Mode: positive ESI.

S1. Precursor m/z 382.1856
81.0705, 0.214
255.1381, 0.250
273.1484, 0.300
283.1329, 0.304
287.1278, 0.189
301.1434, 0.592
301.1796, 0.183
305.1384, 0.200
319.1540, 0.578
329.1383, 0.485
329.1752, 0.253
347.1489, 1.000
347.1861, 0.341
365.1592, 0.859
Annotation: Ion C19H28NO7+, likely [M+NH4]+ of C19H24O7; structure open. tR 364 s.
Peak formulas, by exact mass: 347.1489 = C19H23O6+ (H2O + NH3 lost) | 329.1383 = C19H21O5+ (2 H2O + NH3 lost) | 319.1540 = C18H23O5+ (CH5NO2 lost) | 305.1384 = C17H21O5+ (C2H7NO2 lost) | 301.1434 = C18H21O4+ (CH7NO3 lost) | 287.1278 = C17H19O4+ (C2H9NO3 lost) | 283.1329 = C18H19O3+ (CH9NO4 lost) | 273.1484 = C17H21O3+ (C2H7NO4 lost) | 255.1381 = C17H19O2+ (C2H9NO5 lost) | 81.0705 = C6H9+

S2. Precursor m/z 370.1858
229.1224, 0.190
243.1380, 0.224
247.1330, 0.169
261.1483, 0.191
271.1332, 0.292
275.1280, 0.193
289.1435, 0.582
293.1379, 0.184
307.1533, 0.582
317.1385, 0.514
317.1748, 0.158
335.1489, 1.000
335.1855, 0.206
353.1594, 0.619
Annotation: Ion C18H28NO7+, likely [M+NH4]+ of C18H24O7; structure open. tR 364 s.
Peak formulas, by exact mass: 335.1489 = C18H23O6+ (H2O + NH3 lost) | 317.1385 = C18H21O5+ (2 H2O + NH3 lost) | 289.1435 = C17H21O4+ (CH7NO3 lost) | 275.1280 = C16H19O4+ (C2H9NO3 lost) | 271.1332 = C17H19O3+ (CH9NO4 lost) | 261.1483 = C16H21O3+ (C2H7NO4 lost) | 247.1330 = C15H19O3+ (C3H9NO4 lost) | 243.1380 = C16H19O2+ (C2H9NO5 lost) | 229.1224 = C15H17O2+ (C3H11NO5 lost)

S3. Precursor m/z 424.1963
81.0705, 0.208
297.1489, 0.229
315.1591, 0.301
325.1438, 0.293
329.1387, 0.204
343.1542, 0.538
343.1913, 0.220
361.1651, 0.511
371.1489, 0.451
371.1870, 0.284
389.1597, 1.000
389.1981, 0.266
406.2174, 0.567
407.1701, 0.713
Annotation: Ion C21H30NO8+, likely [M+NH4]+ of C21H26O8; structure open. tR 366 s.
Peak formulas, by exact mass: 407.1701 = C21H27O8+ (NH3 lost) | 389.1597 = C21H25O7+ (H2O + NH3 lost) | 371.1489 = C21H23O6+ (2 H2O + NH3 lost) | 361.1651 = C20H25O6+ (CH5NO2 lost) | 343.1542 = C20H23O5+ (CH7NO3 lost) | 329.1387 = C19H21O5+ (C2H9NO3 lost) | 325.1438 = C20H21O4+ (CH9NO4 lost) | 315.1591 = C19H23O4+ (C2H7NO4 lost) | 297.1489 = C19H21O3+ (C2H9NO5 lost) | 81.0705 = C6H9+

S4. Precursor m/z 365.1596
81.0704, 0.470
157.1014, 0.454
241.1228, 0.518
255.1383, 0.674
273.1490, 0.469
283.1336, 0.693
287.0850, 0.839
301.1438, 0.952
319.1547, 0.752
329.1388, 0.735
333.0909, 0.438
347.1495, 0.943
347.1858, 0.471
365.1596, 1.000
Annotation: Ion C19H25O7+, likely [M+H]+ of C19H24O7; structure open. tR 363 s.
Peak formulas, by exact mass: 365.1596 = C19H25O7+ precursor | 347.1495 = C19H23O6+ (H2O lost) | 329.1388 = C19H21O5+ (2 H2O lost) | 319.1547 = C18H23O5+ (CH2O2 lost) | 301.1438 = C18H21O4+ (CH2O2 + H2O lost) | 283.1336 = C18H19O3+ (CH6O4 lost) | 273.1490 = C17H21O3+ (C2H4O4 lost) | 255.1383 = C17H19O2+ (C2H6O5 lost) | 241.1228 = C16H17O2+ (C3H8O5 lost) | 157.1014 = C12H13+ | 81.0704 = C6H9+

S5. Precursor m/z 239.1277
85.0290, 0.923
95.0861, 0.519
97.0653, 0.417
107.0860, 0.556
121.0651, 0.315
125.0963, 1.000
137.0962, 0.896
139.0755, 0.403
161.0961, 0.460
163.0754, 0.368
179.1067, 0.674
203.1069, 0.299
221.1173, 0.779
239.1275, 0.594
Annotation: Ion C13H19O4+, likely [M+H]+ of C13H18O4; structure open. tR 374 s.
Peak formulas, by exact mass: 239.1275 = C13H19O4+ precursor | 221.1173 = C13H17O3+ (H2O lost) | 203.1069 = C13H15O2+ (2 H2O lost) | 179.1067 = C11H15O2+ (C2H4O2 lost) | 163.0754 = C10H11O2+ (C3H8O2 lost) | 161.0961 = C11H13O+ (C2H6O3 lost) | 139.0755 = C8H11O2+ (C5H8O2 lost) | 137.0962 = C9H13O+ (C4H6O3 lost) | 125.0963 = C8H13O+ (C5H6O3 lost) | 121.0651 = C8H9O+ (C5H10O3 lost) | 107.0860 = C8H11+ (C5H8O4 lost) | 97.0653 = C6H9O+ (C7H10O3 lost) | 95.0861 = C7H11+ (C6H8O4 lost) | 85.0290 = C4H5O2+ (C9H14O2 lost)

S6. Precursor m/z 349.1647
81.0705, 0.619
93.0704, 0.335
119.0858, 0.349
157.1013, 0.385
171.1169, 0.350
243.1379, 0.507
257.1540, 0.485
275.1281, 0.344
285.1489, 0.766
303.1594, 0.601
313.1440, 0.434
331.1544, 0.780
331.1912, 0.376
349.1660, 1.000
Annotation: Composition C19H25O6+; not identified further. tR 370 s.
Peak formulas, by exact mass: 349.1660 = C19H25O6+ precursor | 331.1544 = C19H23O5+ (H2O lost) | 313.1440 = C19H21O4+ (2 H2O lost) | 303.1594 = C18H23O4+ (CH2O2 lost) | 285.1489 = C18H21O3+ (CH2O2 + H2O lost) | 275.1281 = C16H19O4+ (C3H6O2 lost) | 257.1540 = C17H21O2+ (C2H4O4 lost) | 243.1379 = C16H19O2+ (C3H6O4 lost) | 171.1169 = C13H15+ (C6H10O6 lost) | 157.1013 = C12H13+ (C7H12O6 lost) | 119.0858 = C9H11+ | 93.0704 = C7H9+ | 81.0705 = C6H9+

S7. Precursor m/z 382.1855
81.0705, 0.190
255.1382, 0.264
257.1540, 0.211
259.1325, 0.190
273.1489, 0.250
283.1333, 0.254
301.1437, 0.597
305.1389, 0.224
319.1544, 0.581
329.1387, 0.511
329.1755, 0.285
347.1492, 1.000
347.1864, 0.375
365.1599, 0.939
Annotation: Ion C19H28NO7+, likely [M+NH4]+ of C19H24O7; structure open. tR 371 s.
Peak formulas, by exact mass: 365.1599 = C19H25O7+ (NH3 lost) | 347.1492 = C19H23O6+ (H2O + NH3 lost) | 329.1387 = C19H21O5+ (2 H2O + NH3 lost) | 319.1544 = C18H23O5+ (CH5NO2 lost) | 305.1389 = C17H21O5+ (C2H7NO2 lost) | 301.1437 = C18H21O4+ (CH7NO3 lost) | 283.1333 = C18H19O3+ (CH9NO4 lost) | 273.1489 = C17H21O3+ (C2H7NO4 lost) | 257.1540 = C17H21O2+ (C2H7NO5 lost) | 255.1382 = C17H19O2+ (C2H9NO5 lost) | 81.0705 = C6H9+

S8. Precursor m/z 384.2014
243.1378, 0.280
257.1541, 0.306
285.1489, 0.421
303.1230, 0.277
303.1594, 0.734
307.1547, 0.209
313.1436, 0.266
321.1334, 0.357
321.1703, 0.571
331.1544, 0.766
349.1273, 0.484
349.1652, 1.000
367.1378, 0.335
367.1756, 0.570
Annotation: Ion C19H30NO7+, likely [M+NH4]+ of C19H26O7; structure open. tR 365 s.
Peak formulas, by exact mass: 367.1756 = C19H27O7+ (NH3 lost) | 349.1652 = C19H25O6+ (H2O + NH3 lost) | 331.1544 = C19H23O5+ (2 H2O + NH3 lost) | 321.1703 = C18H25O5+ (CH5NO2 lost) | 321.1334 = C17H21O6+ (C2H9NO lost) | 313.1436 = C19H21O4+ (H9NO3 lost) | 307.1547 = C17H23O5+ (C2H7NO2 lost) | 303.1594 = C18H23O4+ (CH7NO3 lost) | 303.1230 = C17H19O5+ (C2H11NO2 lost) | 285.1489 = C18H21O3+ (CH9NO4 lost) | 257.1541 = C17H21O2+ (C2H9NO5 lost) | 243.1378 = C16H19O2+ (C3H11NO5 lost)

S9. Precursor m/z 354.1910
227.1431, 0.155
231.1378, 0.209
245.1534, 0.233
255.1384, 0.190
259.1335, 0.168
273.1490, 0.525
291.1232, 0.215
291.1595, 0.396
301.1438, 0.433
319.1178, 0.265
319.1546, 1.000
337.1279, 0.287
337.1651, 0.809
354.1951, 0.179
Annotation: Ion C18H28NO6+, likely [M+NH4]+ of C18H24O6; structure open. tR 366 s.
Peak formulas, by exact mass: 354.1951 = C18H28NO6+ precursor | 337.1651 = C18H25O6+ (NH3 lost) | 319.1546 = C18H23O5+ (H2O + NH3 lost) | 301.1438 = C18H21O4+ (2 H2O + NH3 lost) | 291.1595 = C17H23O4+ (CH5NO2 lost) | 291.1232 = C16H19O5+ (C2H9NO lost) | 273.1490 = C17H21O3+ (CH7NO3 lost) | 259.1335 = C16H19O3+ (C2H9NO3 lost) | 255.1384 = C17H19O2+ (CH9NO4 lost) | 245.1534 = C16H21O2+ (C2H7NO4 lost) | 231.1378 = C15H19O2+ (C3H9NO4 lost) | 227.1431 = C16H19O+ (C2H9NO5 lost)

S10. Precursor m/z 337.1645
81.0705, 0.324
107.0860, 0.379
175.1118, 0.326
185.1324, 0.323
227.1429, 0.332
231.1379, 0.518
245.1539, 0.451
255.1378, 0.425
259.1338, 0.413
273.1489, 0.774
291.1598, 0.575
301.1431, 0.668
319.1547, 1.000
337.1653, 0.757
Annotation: Ion C18H25O6+, likely [M+H]+ of C18H24O6; structure open. tR 368 s.
Peak formulas, by exact mass: 337.1653 = C18H25O6+ precursor | 319.1547 = C18H23O5+ (H2O lost) | 291.1598 = C17H23O4+ (CH2O2 lost) | 273.1489 = C17H21O3+ (CH2O2 + H2O lost) | 259.1338 = C16H19O3+ (C2H6O3 lost) | 255.1378 = C17H19O2+ (CH6O4 lost) | 245.1539 = C16H21O2+ (C2H4O4 lost) | 231.1379 = C15H19O2+ (C3H6O4 lost) | 227.1429 = C16H19O+ (C2H6O5 lost) | 185.1324 = C14H17+ (C4H8O6 lost) | 175.1118 = C12H15O+ (C6H10O5 lost) | 107.0860 = C8H11+ | 81.0705 = C6H9+

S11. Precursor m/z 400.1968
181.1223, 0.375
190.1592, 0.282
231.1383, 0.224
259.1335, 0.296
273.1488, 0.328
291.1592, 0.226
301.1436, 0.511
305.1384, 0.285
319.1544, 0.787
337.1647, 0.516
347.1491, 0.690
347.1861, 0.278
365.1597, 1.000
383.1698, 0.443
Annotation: Composition C19H30NO8+; not identified further. tR 375 s.
Peak formulas, by exact mass: 365.1597 = C19H25O7+ (H2O + NH3 lost) | 347.1491 = C19H23O6+ (2 H2O + NH3 lost) | 337.1647 = C18H25O6+ (CH5NO2 lost) | 319.1544 = C18H23O5+ (CH7NO3 lost) | 305.1384 = C17H21O5+ (C2H9NO3 lost) | 301.1436 = C18H21O4+ (CH9NO4 lost) | 291.1592 = C17H23O4+ (C2H7NO4 lost) | 273.1488 = C17H21O3+ (C2H9NO5 lost) | 259.1335 = C16H19O3+ (C3H11NO5 lost) | 231.1383 = C15H19O2+ (C4H11NO6 lost) | 190.1592 = C13H20N+ | 181.1223 = C11H17O2+

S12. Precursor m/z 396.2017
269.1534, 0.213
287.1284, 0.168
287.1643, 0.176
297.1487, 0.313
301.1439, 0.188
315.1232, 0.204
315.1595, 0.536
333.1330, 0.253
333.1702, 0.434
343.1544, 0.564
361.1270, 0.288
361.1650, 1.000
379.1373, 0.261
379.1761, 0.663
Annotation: Ion C20H30NO7+, likely [M+NH4]+ of C20H26O7; structure open. tR 372 s.
Peak formulas, by exact mass: 379.1761 = C20H27O7+ (NH3 lost) | 361.1650 = C20H25O6+ (H2O + NH3 lost) | 343.1544 = C20H23O5+ (2 H2O + NH3 lost) | 333.1702 = C19H25O5+ (CH5NO2 lost) | 315.1595 = C19H23O4+ (CH7NO3 lost) | 315.1232 = C18H19O5+ (C2H11NO2 lost) | 301.1439 = C18H21O4+ (C2H9NO3 lost) | 297.1487 = C19H21O3+ (CH9NO4 lost) | 287.1643 = C18H23O3+ (C2H7NO4 lost) | 287.1284 = C17H19O4+ (C3H11NO3 lost) | 269.1534 = C18H21O2+ (C2H9NO5 lost)

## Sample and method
Source given for the study: environmental samples
Mass spectrometer: Q Exactive
Preparation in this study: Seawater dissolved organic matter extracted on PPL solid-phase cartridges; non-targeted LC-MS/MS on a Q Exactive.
Extract: PPL solid-phase extraction
Setting: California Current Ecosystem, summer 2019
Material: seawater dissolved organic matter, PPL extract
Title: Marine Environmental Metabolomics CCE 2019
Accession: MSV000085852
